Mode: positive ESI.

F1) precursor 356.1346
88.0394:24[C3H6NO2+] 116.0343:7[C4H6NO3+] 130.0654:4[C9H8N+] 134.0449:32[C4H8NO4+] 135.0443:4[C8H7O2+] 135.0805:4[C9H11O+] 137.0962:24[C9H13O+] 139.0392:5[C7H7O3+] 149.0964:4[C10H13O+] 163.0753:9[C10H11O2+] 177.0912:14[C11H13O2+] 181.0861:100[C10H13O3+] 205.0860:6[C12H13O3+] 215.1069:4 223.0970:11[C12H15O4+] 261.1123:4 274.1078:4[C15H16NO4+ (CH6O4 lost)] 275.1281:7 292.1183:10[C15H18NO5+ (CH2O2 + H2O lost)] 293.1389:8 303.1228:5 303.1593:6 320.1136:8[C16H18NO6+ (2 H2O lost)] 321.1335:12 321.1704:7 338.1236:23[C16H20NO7+ (H2O lost)] 339.1447:12 356.1350:89[precursor]
Ion formula C16H22NO8+; adduct and structure open. (p = 0.98). Retention 5.5 min.

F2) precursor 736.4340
87.0443:17[C4H7O2+] 89.0599:24[C4H9O2+] 95.0856:2 99.0441:9[C5H7O2+] 117.0548:100[C5H9O3+] 119.0857:2 127.0753:15[C7H11O2+] 131.0710:3 133.0863:21[C6H13O3+] 143.1074:3 145.1017:2 157.0870:3 161.0811:10[C7H13O4+]
Ion C32H66NO17+, likely [M+NH4]+ of C32H62O17; structure open. Likely class: Carboxylic acids and derivatives. (p = 0.94). Retention 6.4 min.
Ranked candidates for C32H62O17 [M+NH4]+: CCOC(=O)CCOCCOCCOCCOCCOCCOCCOCCOCCOCCOCCOCCOCCOCC(=O)OC 20%; COC(=O)CCOCCOCCOCCOCCOCCOCCOCCOCCOCCOCCOCCOCCOCCC(=O)OC 19%; CCOC(=O)CCOCCOCCOCCOCCOCCOCCOCCOCCOCCOCCOCCOCCOCCC(=O)O 4%; none of these 57%

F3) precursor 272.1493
100.0758:11[C5H10NO+] 115.0755:25[C6H11O2+] 138.0915:32[C8H12NO+] 166.0865:28[C9H12NO2+] 170.1178:3 198.1127:7[C10H16NO3+ (C3H6O2 lost)] 230.1390:100[C11H20NO4+ (C2H2O lost)] 240.1230:3
Ion formula C13H22NO5+; adduct and structure open. (p = 0.94). Retention 5.6 min.

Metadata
Source given for the study: environmental samples
Mass spectrometer: Q Exactive
Run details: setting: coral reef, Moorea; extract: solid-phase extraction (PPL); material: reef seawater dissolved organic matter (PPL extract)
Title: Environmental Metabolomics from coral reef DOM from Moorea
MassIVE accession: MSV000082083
